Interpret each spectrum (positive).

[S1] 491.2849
S (over 50%): 229.155 [C11H21N2O3+]
M (15 to 50%): 136.076 [C8H10NO+]	230.159
W (up to 15%): 86.097 [C5H12N+]	102.054	112.087	120.082 [C8H10N+]	127.087 [C6H11N2O+]	129.102 [C6H13N2O+]	137.077	155.081	159.093	166.086	173.092	182.080	183.149 [C10H19N2O+]	197.125 [C5H17N4O4+]	213.126	217.137	227.102 [C10H15N2O4+]	229.117	235.144 [C13H19N2O2+]	236.147	263.140 [C14H19N2O3+]	320.161 [C16H22N3O4+ (loss of C9H17NO2)]	344.184
Result: C25H39N4O6+; most likely C25H38N4O6 as [M+H]+. No structure assigned. Retention 2.6 min.
Possible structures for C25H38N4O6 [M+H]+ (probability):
  tyrosyl-l-valyl-l-prolyl-l-leucine, CC(C)CC(NC(=O)C1CCCN1C(=O)C(NC(=O)C(N)Cc1ccc(O)cc1)C(C)C)C(=O)O (36%)
  CCC(C)C(NC(=O)C1CCCN1C(=O)C(NC(=O)C(N)Cc1ccc(O)cc1)C(C)C)C(=O)O (in silico) (10%)
  none of these (54%)

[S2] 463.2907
S (over 50%): 86.095	120.080 [C8H10N+]	219.113 [C12H15N2O2+]
M (15 to 50%): 155.082 [C7H11N2O2+]	191.116	245.189 [C15H23N3+•]
W (up to 15%): 106.052	113.093	121.080	130.099 [C5H12N3O+]	131.065	134.045 [C4H8NO4+]	136.076 [C8H10NO+]	163.123 [C10H15N2+]	176.041	183.112	185.089	220.105	226.156 [C11H20N3O2+]	227.066 [C9H11N2O5+]	227.148	233.163	257.139	261.141	279.111	297.138	304.092	305.126	333.144 [C17H21N2O5+ (loss of C7H18N2)]	348.036	357.065	360.982	373.247 [C22H33N2O3+ (loss of C2H6N2O2)]	381.171	410.160	461.270
Result: Ion formula C24H39N4O5+; adduct and structure open. Retention 3.1 min.
Possible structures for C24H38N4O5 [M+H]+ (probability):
  CCC(C)C(NC(=O)C(C)NC(=O)C(N)Cc1ccccc1)C(=O)NC(CC(C)C)C(=O)O (6%)
  CC(C)CC(NC(=O)C(CC(C)C)NC(=O)C(C)NC(=O)C(N)Cc1ccccc1)C(=O)O (in silico) (4%)
  none of these (90%)

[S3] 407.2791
S (over 50%): 243.137	307.242 [C23H31+ (loss of CH8O5)]	353.248 [C24H33O2+ (loss of 3 H2O)]
M (15 to 50%): 105.069 [C8H9+]	109.103	131.085 [C10H11+]	133.101 [C10H13+]	143.084	145.101 [C11H13+]	157.103	159.118	171.118 [C13H15+]	185.133 [C14H17+]	199.150	212.148	213.164 [C16H21+ (loss of C8H18O5)]	225.132	231.177	245.155 [C16H21O2+ (loss of C8H18O3)]	354.254 [C24H34O2+•]
W (up to 15%): 114.975	141.094	165.127 [C11H17O+]	172.119	197.136	237.165	244.142	247.017	252.182	265.197	271.170	297.186	300.207 [C20H28O2+•]	308.251 [C23H32+•]	335.249	336.241
Result: Ion formula C24H39O5+; adduct and structure open. Likely class: Steroids and steroid derivatives. Retention 4.5 min.
Possible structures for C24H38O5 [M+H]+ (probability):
  3-alpha-7-beta-12-keto, CC(CCC(=O)O)C1CCC2C3C(O)CC4CC(O)CCC4(C)C3CC(=O)C12C (28%)
  3beta,7alpha,12alpha-Trihydroxychol-5-en-24-oic Acid, CC(CCC(=O)O)C1CCC2C3C(O)C=C4CC(O)CCC4(C)C3CC(O)C12C (6%)
  none of these (66%)

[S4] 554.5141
S (over 50%): 264.269 [C18H34N+]
M (15 to 50%): 252.269 [C17H34N+]	265.269	282.276
W (up to 15%): 81.070	97.100	135.116 [C10H15+]	158.962	216.920	226.953	247.244 [C18H31+]	311.289	506.487	518.499	551.633
Result: C34H68NO4+; most likely C34H67NO4 as [M+H]+. No structure assigned. Retention 7.0 min.

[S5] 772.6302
S (over 50%): 226.952	264.270 [C18H34N+]
M (15 to 50%): 158.964	252.270 [C17H34N+]	265.271	362.928	574.557 [C38H72NO2+ (loss of C6H14O7)]	575.562	593.571
W (up to 15%): 80.948	90.979	148.936	184.075 [C12H10NO+]	200.954	227.953	239.244	282.281	292.304	294.939	295.870	363.921	430.916	562.552	576.574 [C38H74NO2+ (loss of C6H12O7)]	592.564 [C38H74NO3+ (loss of C6H12O6)]	754.608	770.531	770.606	770.767
Result: C44H86NO9+; most likely C44H85NO9 as [M+H]+. No structure assigned. Retention 7.0 min.

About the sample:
Species: Porphyromonas sp. oral taxon 278
MS platform: maXis
Method: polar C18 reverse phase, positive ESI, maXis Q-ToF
Material: bacterial culture
Strain: Porphyromonas sp. W7784
Medium: fecal culture medium with bile salts
Time: 72 h anaerobic incubation
Extract: methanol
Study: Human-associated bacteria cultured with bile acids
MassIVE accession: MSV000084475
